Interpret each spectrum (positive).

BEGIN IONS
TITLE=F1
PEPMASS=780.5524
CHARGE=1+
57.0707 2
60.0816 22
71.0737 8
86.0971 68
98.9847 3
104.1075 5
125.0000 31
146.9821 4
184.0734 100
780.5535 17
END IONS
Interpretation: Composition C44H79NO8P+; not identified further. Class: Glycerophospholipids. (p = 1.00). Retention 13.0 min.
Annotated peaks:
- 780.5535 C44H79NO8P+ precursor
- 184.0734 C5H15NO4P+
- 125.0000 C2H6O4P+
- 104.1075 C5H14NO+
- 86.0971 C5H12N+
- 60.0816 C3H10N+

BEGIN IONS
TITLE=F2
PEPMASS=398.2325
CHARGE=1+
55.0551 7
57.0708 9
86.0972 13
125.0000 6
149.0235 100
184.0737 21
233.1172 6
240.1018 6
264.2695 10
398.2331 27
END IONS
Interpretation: [M+H]+ of C24H31NO4. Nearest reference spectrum Diethylamino hydroxybenzoyl hexyl benzoate, CCCCCCOC(=O)c1ccccc1C(=O)c1ccc(N(CC)CC)cc1O; the fit is partial, so an isomer is as likely. Class: Benzene and substituted derivatives. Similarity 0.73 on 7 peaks. Retention 13.8 min.
Annotated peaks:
- 398.2331 C24H32NO4+ precursor
- 240.1018 C15H14NO2+ loss of C9H18O2
- 233.1172 C14H17O3+ loss of C10H15NO
- 149.0235 C8H5O3+
- 57.0708 C4H9+

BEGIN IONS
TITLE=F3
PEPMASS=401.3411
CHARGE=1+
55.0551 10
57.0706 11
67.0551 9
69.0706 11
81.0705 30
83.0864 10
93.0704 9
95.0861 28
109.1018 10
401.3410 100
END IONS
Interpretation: Ion C27H45O2+, likely [M+H]+ of C27H44O2; structure open. Class: Steroids and steroid derivatives. (p = 0.92). Retention 15.5 min.
Chance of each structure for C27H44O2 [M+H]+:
- 7-Oxocholesterol, CC(C)CCCC(C)C1CCC2C3C(=O)C=C4CC(O)CCC4(C)C3CCC12C: 0.30
- 7-Dehydrocholesterol 5,6-oxide, CC(C)CCCC(C)C1CCC2C3=CC4OC45CC(O)CCC5(C)C3CCC21C: 0.08
- C=C1CC(O)C(O)CC1=CC=C1CCCC2(C)C1CCC2C(C)CCCC(C)C: 0.06
- alfacalcidol, C=C1C(=CC=C2CCCC3(C)C2CCC3C(C)CCCC(C)C)CC(O)CC1O: 0.06
- CC(C)CCCC(C)C1CCC2C3CC(=O)C4C(=O)CCCC4(C)C3CCC12C: 0.04
- none of these: 0.46
Annotated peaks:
- 401.3410 C27H45O2+ precursor
- 109.1018 C8H13+
- 95.0861 C7H11+
- 93.0704 C7H9+
- 83.0864 C6H11+
- 81.0705 C6H9+
- 69.0706 C5H9+
- 67.0551 C5H7+
- 57.0706 C4H9+
- 55.0551 C4H7+

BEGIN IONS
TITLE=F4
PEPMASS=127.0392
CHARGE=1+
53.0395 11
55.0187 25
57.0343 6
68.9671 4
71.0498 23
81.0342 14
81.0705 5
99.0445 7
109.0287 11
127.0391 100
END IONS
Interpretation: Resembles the [M+H]+ spectrum of 4-Hydroxy-2,5-Dimethylfuran-3(2h)-One (CC1=C(O)C(=O)C(C)O1, m/z 129.0546); the precursor differs by -H2. Likely C6H6O3, observed as [M+H]+. Treat the relationship as a lead only. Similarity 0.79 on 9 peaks. Retention 17.2 min.
Annotated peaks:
- 127.0391 C6H7O3+ precursor
- 109.0287 C6H5O2+ loss of H2O
- 99.0445 C5H7O2+ loss of CO
- 81.0342 C5H5O+ loss of CH2O2
- 71.0498 C4H7O+ loss of C2O2
- 57.0343 C3H5O+ loss of C3H2O2
- 55.0187 C3H3O+ loss of C3H4O2
- 53.0395 C4H5+ loss of C2H2O3

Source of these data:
Species: Mus musculus domesticus
Acquired on: Q Exactive
Material: serum
Study: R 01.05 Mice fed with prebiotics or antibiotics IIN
Keywords: Mice serum, antibiotics, prebiotics
Accession: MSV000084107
